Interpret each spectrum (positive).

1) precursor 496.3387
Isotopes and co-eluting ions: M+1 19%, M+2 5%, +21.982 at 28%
86.0969:52 C5H12N+ / 89.0600:21 / 104.1072:687 C5H14NO+ /
133.0860:23 / 184.0730:999 C5H15NO4P+ / 227.2702:21 /
283.1728:22 / 313.2742:28 / 478.3289:130 C24H49NO6P+ (H2O lost) /
496.3393:438 C24H51NO7P+ precursor
Which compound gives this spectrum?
LPC 16:0, C24H50NO7P, [M+H]+; lysophosphatidylcholine by its class-specific fragments. Branching and the place of the chain on the backbone are not determined. tR 4.6 min. Energy setting: 25.

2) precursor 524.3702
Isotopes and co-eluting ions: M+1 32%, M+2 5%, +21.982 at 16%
86.0969:53 C5H12N+ / 104.1072:730 C5H14NO+ / 184.0730:999 C5H15NO4P+ /
258.1085:22 / 341.3045:33 / 506.3593:162 C26H53NO6P+ (H2O lost) /
524.3702:476 C26H55NO7P+ precursor
Identity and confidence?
lysophosphatidylcholine; LPC 18:0; C26H54NO7P; [M+H]+. Branching and the place of the chain on the backbone are not determined. tR 4.5 min. Energy setting: 25.

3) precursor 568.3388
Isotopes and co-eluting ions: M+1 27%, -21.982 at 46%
86.0969:38 / 104.1073:62 C5H14NO+ / 184.0730:999 C5H15NO4P+ /
550.3264:22 / 568.3315:44
What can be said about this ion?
Level 3: LPC 22:6 | C30H50NO7P | [M+H]+. tR 4.5 min. Energy setting: 25.

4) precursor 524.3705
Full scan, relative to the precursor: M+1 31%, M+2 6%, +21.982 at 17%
86.0968:57 C5H12N+ / 104.1072:758 C5H14NO+ / 184.0730:999 C5H15NO4P+ /
258.1104:26 / 301.2148:25 / 341.3045:22 /
506.3600:167 C26H53NO6P+ (H2O lost) / 524.3702:508 C26H55NO7P+ precursor
Which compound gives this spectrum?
lysophosphatidylcholine; LPC 18:0; C26H54NO7P; [M+H]+. The spectrum gives chain length, not branching or attachment site. tR 4.7 min. Energy setting: 25.

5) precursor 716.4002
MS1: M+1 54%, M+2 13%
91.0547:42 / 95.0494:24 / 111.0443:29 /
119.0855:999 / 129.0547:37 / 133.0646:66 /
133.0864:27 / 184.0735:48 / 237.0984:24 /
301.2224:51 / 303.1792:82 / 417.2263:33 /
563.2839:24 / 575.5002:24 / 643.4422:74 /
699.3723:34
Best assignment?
Unknown. tR 4.6 min. Energy setting: 25.

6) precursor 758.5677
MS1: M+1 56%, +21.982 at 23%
86.0967:41 C5H12N+ / 184.0730:999 C5H15NO4P+ / 758.5764:51 C42H81NO8P+ precursor
What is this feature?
Fragments are those of a phosphatidylcholine. Mass fits PC 34:2, C42H80NO8P, as [M+H]+. Sum composition; the individual chains are not resolved. tR 4.6 min. Energy setting: 25.

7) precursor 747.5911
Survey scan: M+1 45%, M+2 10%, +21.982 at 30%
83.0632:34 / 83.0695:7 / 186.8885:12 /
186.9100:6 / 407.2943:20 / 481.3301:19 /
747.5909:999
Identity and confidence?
Unassigned. tR 4.5 min. Energy setting: 25.

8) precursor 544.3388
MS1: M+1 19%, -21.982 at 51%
86.0970:33 / 90.9771:38 / 104.1073:60 C5H14NO+ /
184.0730:999 C5H15NO4P+ / 485.2627:32 / 503.1671:21 /
544.3336:53
Which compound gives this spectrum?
[M+H]+ of LPC 20:4, C28H50NO7P (rule-based lipid annotation). Double-bond position and branching are not determined. tR 4.5 min. Energy setting: 25.

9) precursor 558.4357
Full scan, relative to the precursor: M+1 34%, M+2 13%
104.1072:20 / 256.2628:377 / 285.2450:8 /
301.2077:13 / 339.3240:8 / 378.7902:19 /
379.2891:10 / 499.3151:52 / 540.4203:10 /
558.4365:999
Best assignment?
No annotation. tR 4.5 min. Energy setting: 25.

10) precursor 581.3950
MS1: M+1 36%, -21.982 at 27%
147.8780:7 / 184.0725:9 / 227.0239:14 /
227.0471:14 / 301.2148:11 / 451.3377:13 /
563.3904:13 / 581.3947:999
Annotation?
Unknown. tR 4.6 min. Energy setting: 25.

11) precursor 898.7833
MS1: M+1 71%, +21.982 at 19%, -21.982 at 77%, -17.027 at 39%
81.0704:163 C6H9+ / 83.0859:41 C6H11+ / 93.0699:51 C7H9+ /
95.0857:159 C7H11+ / 97.1014:40 / 107.0855:41 C8H11+ /
109.1014:80 C8H13+ / 121.1008:73 C9H13+ / 123.1167:67 C9H15+ /
133.1009:35 / 135.1165:69 C10H15+ / 137.1322:38 /
149.1322:46 C11H17+ / 184.0730:164 / 245.2259:32 /
263.2367:99 C18H31O+ / 265.2515:57 / 577.5125:40 /
599.5026:548 C39H67O4+ / 600.5033:46 / 601.5181:999 C39H69O4+ /
603.5239:41
What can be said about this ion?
[M+NH4]+ of TG 54:5, C57H100O6 (rule-based lipid annotation). tR 4.7 min. Energy setting: 25.

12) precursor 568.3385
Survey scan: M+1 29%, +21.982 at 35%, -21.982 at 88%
86.0967:41 C5H12N+ / 104.1074:68 C5H14NO+ / 184.0730:999 C5H15NO4P+ /
301.2255:42 / 568.3347:37 C30H51NO7P+ precursor
What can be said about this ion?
Fragments are those of a lysophosphatidylcholine. Mass fits LPC 22:6, C30H50NO7P, as [M+H]+. tR 4.6 min. Energy setting: 25.

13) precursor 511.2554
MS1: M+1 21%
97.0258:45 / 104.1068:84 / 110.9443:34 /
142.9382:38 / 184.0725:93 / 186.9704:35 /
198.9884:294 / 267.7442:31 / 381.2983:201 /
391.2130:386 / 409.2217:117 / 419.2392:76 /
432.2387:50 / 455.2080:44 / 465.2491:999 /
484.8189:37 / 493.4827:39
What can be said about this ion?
Not annotated. tR 4.5 min. Energy setting: 25.

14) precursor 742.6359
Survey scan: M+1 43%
81.0703:27 / 83.0859:25 / 85.1017:22 /
95.0860:50 C7H11+ / 97.1013:27 / 101.0406:108 /
109.1013:35 / 156.0701:20 / 157.0664:221 /
175.0773:51 / 184.0729:245 / 265.2508:20 /
267.2689:36 / 301.2101:24 / 301.2437:20 /
341.3041:216 C21H41O3+ / 385.3112:46 C26H41O2+ / 440.3419:33 /
441.3376:999 C29H45O3+ / 607.5656:129 C39H75O4+ / 707.5980:415 C47H79O4+ (H2O + NH3 lost)
Which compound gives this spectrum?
Fragments are those of a diacylglycerol. Mass fits DG 18:0_26:6, C47H80O5, as [M+NH4]+. tR 4.6 min. Energy setting: 25.

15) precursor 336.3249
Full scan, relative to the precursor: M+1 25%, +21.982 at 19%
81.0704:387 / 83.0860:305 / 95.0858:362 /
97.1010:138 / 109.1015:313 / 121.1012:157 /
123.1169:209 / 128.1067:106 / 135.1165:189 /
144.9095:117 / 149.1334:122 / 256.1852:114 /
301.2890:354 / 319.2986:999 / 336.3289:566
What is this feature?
Unknown. tR 4.6 min. Energy setting: 25.

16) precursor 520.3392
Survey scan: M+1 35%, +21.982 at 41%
86.0968:25 / 104.1073:62 C5H14NO+ / 133.0856:22 /
184.0730:999 C5H15NO4P+ / 502.3258:24 / 520.3361:68 C26H51NO7P+ precursor
Best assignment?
Lipid: LPC 18:2 (C26H50NO7P, [M+H]+). The chain is known only by its carbons and double bonds. tR 4.6 min. Energy setting: 25.

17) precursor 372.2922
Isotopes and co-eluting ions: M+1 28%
81.0700:60 C6H9+ / 83.0859:62 C6H11+ / 87.0269:47 C4H7S+ /
95.0857:59 C7H11+ / 97.1011:66 C7H13+ / 109.1010:44 C8H13+ /
110.9425:37 / 123.1166:30 C9H15+ / 226.9143:72 /
226.9397:59 / 267.1942:27 / 268.2992:228 C18H38N+ /
283.2453:70 C18H35S+ (C3H7NO2 lost) / 301.2218:51 / 307.9594:38 /
326.2865:224 / 355.2642:80 / 372.2918:999 C21H42NO2S+ precursor
Annotation?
C21H42NO2S+; most likely C21H41NO2S as [M+H]+. No structure assigned. Class: Carboxylic acids and derivatives. (p = 0.92). tR 4.6 min. Energy setting: 25.
Candidates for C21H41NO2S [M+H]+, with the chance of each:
CCCCCCCCCCCCCCCCCC1NC(C(=O)O)CS1 (in silico): 22%
other: 78%

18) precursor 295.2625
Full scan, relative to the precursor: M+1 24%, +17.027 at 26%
81.0703:344 C6H9+ / 83.0860:316 C6H11+ / 95.0860:257 C7H11+ /
97.1013:332 C7H13+ / 109.1012:369 C8H13+ / 111.1168:173 C8H15+ /
119.0851:172 C9H11+ / 121.1010:196 C9H13+ / 123.1166:213 C9H15+ /
133.1012:269 C10H13+ / 135.1166:215 C10H15+ / 137.0958:150 C9H13O+ /
147.1166:210 C11H15+ / 149.1322:234 C11H17+ / 151.1109:139 /
161.1319:236 C12H17+ / 163.1471:181 / 175.1479:139 /
189.1628:134 / 245.2257:999 C18H29+ (CH6O2 lost) / 263.2366:805 C18H31O+ (CH4O lost) /
277.2163:241
What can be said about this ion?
The ion is C19H35O2+. (p = 1.00). tR 4.6 min. Energy setting: 25.

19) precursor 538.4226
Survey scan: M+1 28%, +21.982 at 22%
86.0966:42 C5H12N+ / 104.1072:999 C5H14NO+ / 124.9997:20 /
184.0731:126 C5H15NO4P+ / 301.0620:21 / 301.2307:22 /
538.4230:495 C28H61NO6P+ precursor
Best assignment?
The ion is C28H61NO6P+. (p = 1.00). tR 4.6 min. Energy setting: 25.

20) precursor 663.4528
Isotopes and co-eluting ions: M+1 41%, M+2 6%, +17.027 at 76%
301.2202:29 / 383.1403:30 C22H24O4P+ / 439.2024:220 C26H32O4P+ /
495.2650:999 C30H40O4P+ / 551.3272:696 C34H48O4P+ / 607.3903:390 C38H56O4P+ (C4H8 lost) /
663.4545:162 C42H64O4P+ precursor
Which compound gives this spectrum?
[M+H]+, C42H63O4P, CC(C)(C)c1ccc(OP(=O)(Oc2ccc(C(C)(C)C)cc2C(C)(C)C)Oc2ccc(C(C)(C)C)cc2C(C)(C)C)c(C(C)(C)C)c1, Tris(2,4-di-tert-butylphenyl)phosphate [level 2] No standard was run, so an isomer is possible. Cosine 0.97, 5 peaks. tR 4.6 min. Energy setting: 25.

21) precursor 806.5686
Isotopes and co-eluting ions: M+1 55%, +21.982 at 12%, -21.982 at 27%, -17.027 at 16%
86.0968:51 C5H12N+ / 125.0000:27 / 184.0730:999 C5H15NO4P+ /
301.2233:32 / 806.5637:69 C46H81NO8P+ precursor
Best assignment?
PC 38:6, C46H80NO8P, [M+H]+; phosphatidylcholine by its class-specific fragments. Sum composition; the individual chains are not resolved. tR 4.7 min. Energy setting: 25.

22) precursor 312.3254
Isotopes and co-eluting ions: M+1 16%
256.2629:999 C16H34NO+ (C4H8 lost) / 301.2154:24 / 312.3254:214 C20H42NO+ precursor
Annotation?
The ion is C20H42NO+. (p = 0.99). tR 4.5 min. Energy setting: 25.

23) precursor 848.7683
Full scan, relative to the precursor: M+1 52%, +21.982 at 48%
81.0702:95 C6H9+ / 83.0860:67 C6H11+ / 95.0859:109 C7H11+ /
97.1015:59 C7H13+ / 109.1013:61 C8H13+ / 110.9383:39 /
135.1168:36 / 137.1328:40 C10H17+ / 184.0731:283 /
185.0459:31 / 221.8672:37 / 239.2375:86 C16H31O+ /
255.9679:32 / 263.2378:43 C18H31O+ / 301.2128:77 /
313.2749:45 C19H37O3+ / 549.4888:150 C35H65O4+ / 551.5020:434 C35H67O4+ /
575.5020:999 C37H67O4+ / 577.5148:144
What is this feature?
[M+NH4]+ of TG 50:2, C53H98O6 (rule-based lipid annotation). tR 4.7 min. Energy setting: 25.

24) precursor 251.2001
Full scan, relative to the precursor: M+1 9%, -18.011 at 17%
81.0704:391 C6H9+ / 93.0703:224 C7H9+ / 95.0857:243 C7H11+ /
97.0651:188 C6H9O+ / 98.9841:171 / 99.0810:175 C6H11O+ /
107.0859:220 C8H11+ / 109.1012:144 C8H13+ / 121.1014:296 C9H13+ /
123.1175:128 C9H15+ / 133.1011:193 C10H13+ / 135.0806:182 C9H11O+ /
145.1013:142 / 149.0965:175 C10H13O+ / 149.1329:164 C11H17+ /
173.1318:122 / 191.1790:157 C14H23+ (C2H4O2 lost) / 215.1796:300 C16H23+ (2 H2O lost) /
226.7591:233 / 233.1905:337 C16H25O+ (H2O lost) / 241.9874:156 /
251.2012:999 C16H27O2+ precursor
Identity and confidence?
The ion is C16H27O2+. (p = 1.00). tR 4.6 min. Energy setting: 25.

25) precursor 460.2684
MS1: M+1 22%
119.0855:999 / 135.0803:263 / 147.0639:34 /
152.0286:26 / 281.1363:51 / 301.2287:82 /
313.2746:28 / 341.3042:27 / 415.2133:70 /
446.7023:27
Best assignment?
Unknown. tR 4.6 min. Energy setting: 25.

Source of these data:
Sample origin: Mus musculus
Instrument: Thermo Q Exactive Plus Orbitrap
Study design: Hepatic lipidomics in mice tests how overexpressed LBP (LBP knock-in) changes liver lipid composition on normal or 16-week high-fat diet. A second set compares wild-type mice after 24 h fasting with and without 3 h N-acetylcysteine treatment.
This injection: genotype: wild type; treatment: 24 h fasting then N-acetylcysteine; method: positive mode, reversed phase C18; time: 3 h NAC; material: liver
Project: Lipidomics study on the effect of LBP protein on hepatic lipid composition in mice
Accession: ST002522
